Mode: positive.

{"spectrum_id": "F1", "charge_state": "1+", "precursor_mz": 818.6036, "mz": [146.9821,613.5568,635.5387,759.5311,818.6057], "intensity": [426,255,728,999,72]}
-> C46H86NNaO7P+; most likely C46H86NO7P as [M+Na]+. No structure assigned. Likely class: Glycerophospholipids. Observed at 21.7 min.
Peaks:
- 818.6057: C46H86NNaO7P+ (precursor)
- 759.5311: C43H77NaO7P+
- 613.5568: C41H73O3+
- 146.9821: C2H5NaO4P+

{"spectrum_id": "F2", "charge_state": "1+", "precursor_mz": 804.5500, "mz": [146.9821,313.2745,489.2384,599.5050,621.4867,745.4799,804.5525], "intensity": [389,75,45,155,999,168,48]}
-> C44H80NNaO8P+; most likely C44H80NO8P as [M+Na]+. No structure assigned. Likely class: Glycerophospholipids. Observed at 18.8 min.
Peaks:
- 804.5525: C44H80NNaO8P+ (precursor)
- 745.4799: C41H71NaO8P+
- 599.5050: C39H67O4+
- 489.2384: C25H39NaO6P+
- 313.2745: C19H37O3+
- 146.9821: C2H5NaO4P+

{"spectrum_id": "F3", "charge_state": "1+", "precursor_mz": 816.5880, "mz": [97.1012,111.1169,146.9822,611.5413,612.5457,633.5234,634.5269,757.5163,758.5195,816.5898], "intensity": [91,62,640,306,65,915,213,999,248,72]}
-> C46H84NNaO7P+; most likely C46H84NO7P as [M+Na]+. No structure assigned. Likely class: Glycerophospholipids. Observed at 20.1 min.
Peaks:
- 816.5898: C46H84NNaO7P+ (precursor)
- 757.5163: C43H75NaO7P+
- 611.5413: C41H71O3+
- 146.9822: C2H5NaO4P+
- 111.1169: C8H15+
- 97.1012: C7H13+

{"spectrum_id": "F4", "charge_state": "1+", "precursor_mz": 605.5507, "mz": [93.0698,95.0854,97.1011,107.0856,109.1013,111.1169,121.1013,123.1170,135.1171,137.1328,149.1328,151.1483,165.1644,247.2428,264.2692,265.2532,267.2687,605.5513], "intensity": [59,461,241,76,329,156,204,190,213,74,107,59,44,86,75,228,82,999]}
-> Ion formula C39H73O4+; adduct and structure open. Likely class: Glycerolipids. Observed at 22.4 min.
Peaks:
- 605.5513: C39H73O4+ (precursor)
- 267.2687: C18H35O+
- 265.2532: C18H33O+
- 247.2428: C18H31+
- 165.1644: C12H21+
- 151.1483: C11H19+
- 149.1328: C11H17+
- 137.1328: C10H17+
- 135.1171: C10H15+
- 123.1170: C9H15+
- 121.1013: C9H13+
- 111.1169: C8H15+
- 109.1013: C8H13+
- 107.0856: C8H11+
- 97.1011: C7H13+
- 95.0854: C7H11+
- 93.0698: C7H9+

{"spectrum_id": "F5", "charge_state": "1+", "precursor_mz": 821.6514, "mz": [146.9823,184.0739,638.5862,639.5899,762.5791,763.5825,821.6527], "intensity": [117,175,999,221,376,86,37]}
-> C46H91N2NaO6P+; most likely C46H91N2O6P as [M+Na]+. No structure assigned. Likely class: Sphingolipids. Observed at 22.8 min.
Peaks:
- 821.6527: C46H91N2NaO6P+ (precursor)
- 762.5791: C43H82NNaO6P+
- 146.9823: C2H5NaO4P+

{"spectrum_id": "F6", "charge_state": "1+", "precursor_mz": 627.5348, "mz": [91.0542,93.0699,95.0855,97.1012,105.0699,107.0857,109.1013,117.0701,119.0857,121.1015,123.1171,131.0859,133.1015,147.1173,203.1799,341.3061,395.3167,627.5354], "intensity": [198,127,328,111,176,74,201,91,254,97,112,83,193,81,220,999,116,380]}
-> C41H71O4+; most likely C41H72O5 as [M+H-H2O]+. No structure assigned. Likely class: Glycerolipids. Observed at 21.1 min.
Peaks:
- 627.5354: C41H71O4+ (precursor)
- 395.3167: C24H43O4+
- 341.3061: C21H41O3+
- 203.1799: C15H23+
- 147.1173: C11H15+
- 133.1015: C10H13+
- 131.0859: C10H11+
- 123.1171: C9H15+
- 121.1015: C9H13+
- 119.0857: C9H11+
- 117.0701: C9H9+
- 109.1013: C8H13+
- 107.0857: C8H11+
- 105.0699: C8H9+
- 97.1012: C7H13+
- 95.0855: C7H11+
- 93.0699: C7H9+
- 91.0542: C7H7+

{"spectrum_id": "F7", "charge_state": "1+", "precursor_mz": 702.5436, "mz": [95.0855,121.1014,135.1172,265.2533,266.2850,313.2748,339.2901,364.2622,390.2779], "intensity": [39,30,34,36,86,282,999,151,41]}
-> C39H77NO7P+; most likely C39H76NO7P as [M+H]+. No structure assigned. Likely class: Glycerophospholipids. Observed at 21.8 min.
Peaks:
- 390.2779: C20H41NO4P+
- 364.2622: C18H39NO4P+
- 339.2901: C21H39O3+
- 313.2748: C19H37O3+
- 266.2850: C18H36N+

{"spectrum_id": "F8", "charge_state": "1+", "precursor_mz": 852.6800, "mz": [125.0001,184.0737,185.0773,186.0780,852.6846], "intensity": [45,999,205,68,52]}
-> Level 3: PC O-42:4 | C50H94NO7P | [M+H]+. Observed at 22.9 min.
Peaks:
- 852.6846: C50H95NO7P+ (precursor)
- 184.0737: C5H15NO4P+
- 125.0001: C2H6O4P+

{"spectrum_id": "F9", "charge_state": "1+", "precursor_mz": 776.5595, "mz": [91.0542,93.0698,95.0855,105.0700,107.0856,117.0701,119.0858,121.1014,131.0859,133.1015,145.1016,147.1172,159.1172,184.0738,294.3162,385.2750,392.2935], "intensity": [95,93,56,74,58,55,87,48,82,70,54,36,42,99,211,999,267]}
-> Ion formula C45H79NO7P+; adduct and structure open. Likely class: Glycerophospholipids. Observed at 21.5 min.
Peaks:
- 385.2750: C25H37O3+
- 294.3162: C20H40N+
- 184.0738: C5H15NO4P+
- 159.1172: C12H15+
- 145.1016: C11H13+
- 133.1015: C10H13+
- 131.0859: C10H11+
- 121.1014: C9H13+
- 119.0858: C9H11+
- 117.0701: C9H9+
- 107.0856: C8H11+
- 105.0700: C8H9+
- 95.0855: C7H11+
- 93.0698: C7H9+
- 91.0542: C7H7+

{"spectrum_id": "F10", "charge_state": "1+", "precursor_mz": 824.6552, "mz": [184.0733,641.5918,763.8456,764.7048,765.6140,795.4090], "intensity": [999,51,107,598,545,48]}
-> Level 3: PC O-40:4 | C48H90NO7P | [M+H]+. Observed at 22.6 min.
Peaks:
- 765.6140: C46H86O6P+
- 184.0733: C5H15NO4P+

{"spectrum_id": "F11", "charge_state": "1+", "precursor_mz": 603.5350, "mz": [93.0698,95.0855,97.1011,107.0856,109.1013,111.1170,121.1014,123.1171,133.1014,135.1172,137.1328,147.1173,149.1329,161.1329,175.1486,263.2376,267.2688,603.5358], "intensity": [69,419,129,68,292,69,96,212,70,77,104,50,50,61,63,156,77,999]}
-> C39H71O4+; most likely C39H72O5 as [M+H-H2O]+. No structure assigned. Likely class: Glycerolipids. Observed at 21.3 min.
Peaks:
- 603.5358: C39H71O4+ (precursor)
- 267.2688: C18H35O+
- 263.2376: C18H31O+
- 175.1486: C13H19+
- 161.1329: C12H17+
- 149.1329: C11H17+
- 147.1173: C11H15+
- 137.1328: C10H17+
- 135.1172: C10H15+
- 133.1014: C10H13+
- 123.1171: C9H15+
- 121.1014: C9H13+
- 111.1170: C8H15+
- 109.1013: C8H13+
- 107.0856: C8H11+
- 97.1011: C7H13+
- 95.0855: C7H11+
- 93.0698: C7H9+

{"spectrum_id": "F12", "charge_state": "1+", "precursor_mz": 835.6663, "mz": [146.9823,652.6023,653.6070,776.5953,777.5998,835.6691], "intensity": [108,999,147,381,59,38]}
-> Lipid SM 42:2;O2 (C47H93N2O6P, [M+Na]+); chains and positions are not fixed. Observed at 23.4 min.
Peaks:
- 835.6691: C47H93N2NaO6P+ (precursor)
- 776.5953: C44H84NNaO6P+
- 146.9823: C2H5NaO4P+

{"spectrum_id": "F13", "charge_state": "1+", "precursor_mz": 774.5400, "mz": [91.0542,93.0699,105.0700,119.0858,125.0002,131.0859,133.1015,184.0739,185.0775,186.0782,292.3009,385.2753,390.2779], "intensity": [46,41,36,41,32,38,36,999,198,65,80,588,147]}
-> Ion formula C45H77NO7P+; adduct and structure open. Likely class: Glycerophospholipids. Observed at 19.9 min.
Peaks:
- 385.2753: C25H37O3+
- 292.3009: C20H38N+
- 184.0739: C5H15NO4P+
- 119.0858: C9H11+
- 93.0699: C7H9+
- 91.0542: C7H7+

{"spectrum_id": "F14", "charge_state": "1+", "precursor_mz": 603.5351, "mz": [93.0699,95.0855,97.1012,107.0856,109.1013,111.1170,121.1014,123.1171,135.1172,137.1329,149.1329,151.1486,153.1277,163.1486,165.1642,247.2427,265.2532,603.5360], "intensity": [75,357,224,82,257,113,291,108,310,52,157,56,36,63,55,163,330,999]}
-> Ion formula C39H71O4+; adduct and structure open. Likely class: Glycerolipids. Observed at 23.4 min.
Peaks:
- 603.5360: C39H71O4+ (precursor)
- 265.2532: C18H33O+
- 247.2427: C18H31+
- 165.1642: C12H21+
- 163.1486: C12H19+
- 153.1277: C10H17O+
- 151.1486: C11H19+
- 149.1329: C11H17+
- 137.1329: C10H17+
- 135.1172: C10H15+
- 123.1171: C9H15+
- 121.1014: C9H13+
- 111.1170: C8H15+
- 109.1013: C8H13+
- 107.0856: C8H11+
- 97.1012: C7H13+
- 95.0855: C7H11+
- 93.0699: C7H9+

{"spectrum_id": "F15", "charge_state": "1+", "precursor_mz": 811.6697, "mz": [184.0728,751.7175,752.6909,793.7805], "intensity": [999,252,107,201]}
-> sphingomyelin; SM 42:3;O2; C47H91N2O6P; [M+H]+. Only the total of carbons and double bonds is known. Observed at 22.5 min.
Peaks:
- 184.0728: C5H15NO4P+

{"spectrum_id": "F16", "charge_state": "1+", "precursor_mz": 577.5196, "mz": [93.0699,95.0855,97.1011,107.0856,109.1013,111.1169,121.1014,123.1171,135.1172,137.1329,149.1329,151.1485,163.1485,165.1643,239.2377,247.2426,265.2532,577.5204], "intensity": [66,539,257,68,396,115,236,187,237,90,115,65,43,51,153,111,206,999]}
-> Ion formula C37H69O4+; adduct and structure open. Likely class: Glycerolipids. Observed at 23.3 min.
Peaks:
- 577.5204: C37H69O4+ (precursor)
- 265.2532: C18H33O+
- 247.2426: C18H31+
- 239.2377: C16H31O+
- 165.1643: C12H21+
- 163.1485: C12H19+
- 151.1485: C11H19+
- 149.1329: C11H17+
- 137.1329: C10H17+
- 135.1172: C10H15+
- 123.1171: C9H15+
- 121.1014: C9H13+
- 111.1169: C8H15+
- 109.1013: C8H13+
- 107.0856: C8H11+
- 97.1011: C7H13+
- 95.0855: C7H11+
- 93.0699: C7H9+

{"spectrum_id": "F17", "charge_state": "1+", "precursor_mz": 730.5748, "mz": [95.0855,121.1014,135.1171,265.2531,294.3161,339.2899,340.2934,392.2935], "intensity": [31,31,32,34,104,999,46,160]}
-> Ion formula C41H81NO7P+; adduct and structure open. Likely class: Glycerophospholipids. Observed at 23.0 min.
Peaks:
- 339.2899: C21H39O3+
- 294.3161: C20H40N+

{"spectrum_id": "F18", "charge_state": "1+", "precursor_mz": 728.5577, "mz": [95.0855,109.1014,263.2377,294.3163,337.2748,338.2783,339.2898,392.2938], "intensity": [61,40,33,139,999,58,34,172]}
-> Ion formula C41H79NO7P+; adduct and structure open. Likely class: Glycerophospholipids. Observed at 22.1 min.
Peaks:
- 337.2748: C21H37O3+
- 294.3163: C20H40N+
- 95.0855: C7H11+

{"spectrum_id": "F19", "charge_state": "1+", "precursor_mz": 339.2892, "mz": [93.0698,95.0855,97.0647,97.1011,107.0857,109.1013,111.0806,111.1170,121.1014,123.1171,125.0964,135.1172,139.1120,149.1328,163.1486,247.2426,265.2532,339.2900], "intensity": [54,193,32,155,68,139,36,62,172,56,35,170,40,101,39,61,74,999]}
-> Ion formula C21H39O3+; adduct and structure open. Observed at 23.4 min.
Peaks:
- 339.2900: C21H39O3+ (precursor)
- 265.2532: C18H33O+
- 247.2426: C18H31+
- 163.1486: C12H19+
- 149.1328: C11H17+
- 139.1120: C9H15O+
- 135.1172: C10H15+
- 125.0964: C8H13O+
- 123.1171: C9H15+
- 121.1014: C9H13+
- 111.1170: C8H15+
- 111.0806: C7H11O+
- 109.1013: C8H13+
- 107.0857: C8H11+
- 97.1011: C7H13+
- 97.0647: C6H9O+
- 95.0855: C7H11+
- 93.0698: C7H9+

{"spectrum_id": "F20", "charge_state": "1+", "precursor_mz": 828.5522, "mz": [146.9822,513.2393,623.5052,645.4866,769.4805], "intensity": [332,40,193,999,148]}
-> C46H80NNaO8P+; most likely C46H80NO8P as [M+Na]+. No structure assigned. Likely class: Glycerophospholipids. Observed at 18.2 min.
Peaks:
- 769.4805: C43H71NaO8P+
- 623.5052: C41H67O4+
- 513.2393: C27H39NaO6P+
- 146.9822: C2H5NaO4P+

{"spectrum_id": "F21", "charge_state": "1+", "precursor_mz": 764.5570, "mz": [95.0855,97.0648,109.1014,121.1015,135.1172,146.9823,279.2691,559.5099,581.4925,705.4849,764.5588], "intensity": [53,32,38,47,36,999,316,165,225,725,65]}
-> C42H80NNaO7P+; most likely C42H80NO7P as [M+Na]+. No structure assigned. Likely class: Glycerophospholipids. Observed at 20.0 min.
Peaks:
- 764.5588: C42H80NNaO7P+ (precursor)
- 705.4849: C39H71NaO7P+
- 559.5099: C37H67O3+
- 279.2691: C19H35O+
- 146.9823: C2H5NaO4P+
- 121.1015: C9H13+
- 95.0855: C7H11+

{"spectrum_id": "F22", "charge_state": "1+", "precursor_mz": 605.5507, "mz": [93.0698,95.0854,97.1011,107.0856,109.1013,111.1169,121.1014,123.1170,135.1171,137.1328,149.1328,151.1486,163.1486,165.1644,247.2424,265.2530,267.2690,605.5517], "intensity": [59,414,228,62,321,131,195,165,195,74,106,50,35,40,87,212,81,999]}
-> Ion formula C39H73O4+; adduct and structure open. Likely class: Glycerolipids. Observed at 18.6 min.
Peaks:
- 605.5517: C39H73O4+ (precursor)
- 267.2690: C18H35O+
- 265.2530: C18H33O+
- 247.2424: C18H31+
- 165.1644: C12H21+
- 163.1486: C12H19+
- 151.1486: C11H19+
- 149.1328: C11H17+
- 137.1328: C10H17+
- 135.1171: C10H15+
- 123.1170: C9H15+
- 121.1014: C9H13+
- 111.1169: C8H15+
- 109.1013: C8H13+
- 107.0856: C8H11+
- 97.1011: C7H13+
- 95.0854: C7H11+
- 93.0698: C7H9+

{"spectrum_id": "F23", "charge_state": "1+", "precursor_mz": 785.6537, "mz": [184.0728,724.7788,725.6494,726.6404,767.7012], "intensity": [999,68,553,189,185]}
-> sphingomyelin; SM 40:2;O2; C45H89N2O6P; [M+H]+. Only the total of carbons and double bonds is known. Observed at 22.6 min.
Peaks:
- 184.0728: C5H15NO4P+

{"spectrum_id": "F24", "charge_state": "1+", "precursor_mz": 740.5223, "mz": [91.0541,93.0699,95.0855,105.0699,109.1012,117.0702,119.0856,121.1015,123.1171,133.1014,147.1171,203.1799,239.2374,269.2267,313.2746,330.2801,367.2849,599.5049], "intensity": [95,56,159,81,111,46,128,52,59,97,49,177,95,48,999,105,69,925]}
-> [M+H]+ of PE 36:4, C41H74NO8P (rule-based lipid annotation). Only the total of carbons and double bonds is known. Observed at 19.2 min.
Peaks:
- 599.5049: C39H67O4+
- 367.2849: C22H39O4+
- 330.2801: C22H36NO+
- 313.2746: C19H37O3+
- 269.2267: C20H29+
- 239.2374: C16H31O+
- 203.1799: C15H23+
- 147.1171: C11H15+
- 133.1014: C10H13+
- 123.1171: C9H15+
- 121.1015: C9H13+
- 119.0856: C9H11+
- 117.0702: C9H9+
- 109.1012: C8H13+
- 105.0699: C8H9+
- 95.0855: C7H11+
- 93.0699: C7H9+
- 91.0541: C7H7+

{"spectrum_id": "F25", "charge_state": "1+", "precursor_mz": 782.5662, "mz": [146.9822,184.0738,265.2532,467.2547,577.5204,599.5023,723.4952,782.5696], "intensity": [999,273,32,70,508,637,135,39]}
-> Lipid PC 34:1 (C42H82NO8P, [M+Na]+); chains and positions are not fixed. Observed at 20.5 min.
Peaks:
- 782.5696: C42H82NNaO8P+ (precursor)
- 723.4952: C39H73NaO8P+
- 577.5204: C37H69O4+
- 467.2547: C23H41NaO6P+
- 146.9822: C2H5NaO4P+

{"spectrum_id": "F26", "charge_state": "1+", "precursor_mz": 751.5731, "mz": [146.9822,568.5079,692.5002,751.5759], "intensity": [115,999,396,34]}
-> Lipid SM 36:2;O2 (C41H81N2O6P, [M+Na]+); chains and positions are not fixed. Observed at 18.6 min.
Peaks:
- 751.5759: C41H81N2NaO6P+ (precursor)
- 692.5002: C38H72NNaO6P+
- 146.9822: C2H5NaO4P+

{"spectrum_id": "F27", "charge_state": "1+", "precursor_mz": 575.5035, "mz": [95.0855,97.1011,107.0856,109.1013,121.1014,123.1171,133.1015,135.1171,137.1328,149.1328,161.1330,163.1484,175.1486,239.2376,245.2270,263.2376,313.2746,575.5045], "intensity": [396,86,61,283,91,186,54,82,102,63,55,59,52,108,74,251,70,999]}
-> Ion formula C37H67O4+; adduct and structure open. Likely class: Glycerolipids. Observed at 22.4 min.
Peaks:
- 575.5045: C37H67O4+ (precursor)
- 313.2746: C19H37O3+
- 263.2376: C18H31O+
- 245.2270: C18H29+
- 239.2376: C16H31O+
- 175.1486: C13H19+
- 163.1484: C12H19+
- 161.1330: C12H17+
- 149.1328: C11H17+
- 137.1328: C10H17+
- 135.1171: C10H15+
- 133.1015: C10H13+
- 123.1171: C9H15+
- 121.1014: C9H13+
- 109.1013: C8H13+
- 107.0856: C8H11+
- 97.1011: C7H13+
- 95.0855: C7H11+

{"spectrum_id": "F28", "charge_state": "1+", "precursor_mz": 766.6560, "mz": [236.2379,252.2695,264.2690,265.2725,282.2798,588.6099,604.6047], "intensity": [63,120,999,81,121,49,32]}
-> C46H88NO7+; most likely C46H89NO8 as [M+H-H2O]+. No structure assigned. Likely class: Sphingolipids. Observed at 23.5 min.
Peaks:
- 588.6099: C40H78NO+
- 282.2798: C18H36NO+
- 264.2690: C18H34N+
- 252.2695: C17H34N+
- 236.2379: C16H30N+

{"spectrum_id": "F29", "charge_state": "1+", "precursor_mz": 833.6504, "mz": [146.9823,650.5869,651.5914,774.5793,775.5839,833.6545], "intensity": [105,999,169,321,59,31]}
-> C47H91N2NaO6P+; most likely C47H91N2O6P as [M+Na]+. No structure assigned. Likely class: Sphingolipids. Observed at 22.2 min.
Peaks:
- 833.6545: C47H91N2NaO6P+ (precursor)
- 774.5793: C44H82NNaO6P+
- 146.9823: C2H5NaO4P+

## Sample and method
Instrument: LTQ Velos ETD
Run type: pooled QC
Method: LC-MS/MS lipidomics positive mode
Project: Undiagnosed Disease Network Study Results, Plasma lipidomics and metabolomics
